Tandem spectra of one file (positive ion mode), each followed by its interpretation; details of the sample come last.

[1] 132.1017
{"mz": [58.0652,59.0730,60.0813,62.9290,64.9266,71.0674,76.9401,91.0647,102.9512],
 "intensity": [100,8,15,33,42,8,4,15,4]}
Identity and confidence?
The ion is C6H14NO2+. Retention 372 s.
Possible structures (probability): Beta-alanine betaine, C[N+](C)(C)CCC(=O)[O-] as [M]+ (0.26); Alanine betaine, CC(C(=O)[O-])[N+](C)(C)C as [M+H]+ (0.06); (3-hydroxy-2-oxopropyl)-trimethylazanium, C[N+](C)(C)CC(=O)CO as [M]+ (0.06); (2-methoxy-2-oxoethyl)-trimethylazanium, COC(=O)C[N+](C)(C)C as [M]+ (0.04); none of these (0.58)

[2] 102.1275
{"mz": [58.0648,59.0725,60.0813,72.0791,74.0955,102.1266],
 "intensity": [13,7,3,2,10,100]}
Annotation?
Ion C6H16N+, likely [M+H]+ of C6H15N; structure open. Likely class: Organonitrogen compounds. Retention 373 s.
Possible structures for C6H15N [M+H]+ (probability): hexylamine, CCCCCCN (0.30); Triethylamine, CCN(CC)CC (0.07); trimethyl(propyl)azanium, [CH2-]CC[N+](C)(C)C (0.03); none of these (0.60)

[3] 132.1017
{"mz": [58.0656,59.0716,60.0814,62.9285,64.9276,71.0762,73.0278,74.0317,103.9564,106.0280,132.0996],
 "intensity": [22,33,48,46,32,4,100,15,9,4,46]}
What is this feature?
Peaks explained: 73.0278 C3H5O2+, 60.0814 C3H10N+. The ion is C6H14NO2+. Likely class: Organonitrogen compounds. Retention 371 s.
Possible structures for C6H14NO2 [M]+ (probability): 2-formyloxyethyl(trimethyl)azanium, C[N+](C)(C)CCOC=O (0.48); none of these (0.52)

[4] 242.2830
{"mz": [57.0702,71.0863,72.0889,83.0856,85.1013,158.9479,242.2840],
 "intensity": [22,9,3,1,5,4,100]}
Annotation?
The ion is C16H36N+. Likely class: Organonitrogen compounds. Retention 376 s.

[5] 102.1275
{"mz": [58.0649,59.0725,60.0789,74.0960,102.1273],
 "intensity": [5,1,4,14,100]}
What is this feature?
Ion C6H16N+, likely [M+H]+ of C6H15N; structure open. Likely class: Organonitrogen compounds. Retention 372 s.

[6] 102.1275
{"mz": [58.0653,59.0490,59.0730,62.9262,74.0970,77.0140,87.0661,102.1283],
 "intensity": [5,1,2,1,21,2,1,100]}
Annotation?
Ion C6H16N+, likely [M+H]+ of C6H15N; structure open. Likely class: Organonitrogen compounds. Retention 362 s.
Possible structures for C6H15N [M+H]+ (probability): Triethylamine, CCN(CC)CC (0.49); hexylamine, CCCCCCN (0.14); none of these (0.37)

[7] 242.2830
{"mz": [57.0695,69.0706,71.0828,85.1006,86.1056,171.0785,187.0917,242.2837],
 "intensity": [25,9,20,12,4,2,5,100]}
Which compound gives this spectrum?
The ion is C16H36N+. Likely class: Organonitrogen compounds. Retention 374 s.

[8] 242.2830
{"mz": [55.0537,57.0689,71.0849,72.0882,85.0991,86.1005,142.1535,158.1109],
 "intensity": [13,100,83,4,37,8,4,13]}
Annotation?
Fragments: 71.0849 C5H11+, 57.0689 C4H9+, 55.0537 C4H7+. The ion is C16H36N+. Likely class: Organonitrogen compounds. Retention 376 s.

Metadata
Mass spectrometer: 6545 Quadrupole Time-of-Flight (Agilent)
Preparation in this study: Fungi grown on solid agar plates, extracted with EtOAc, analysed by LC-MS on an Agilent 6545 Q-TOF in positive mode.
Run type: medium control
Medium: YES agar
Project: CMB-F115 Scopulariopsis Lipodepsipeptides
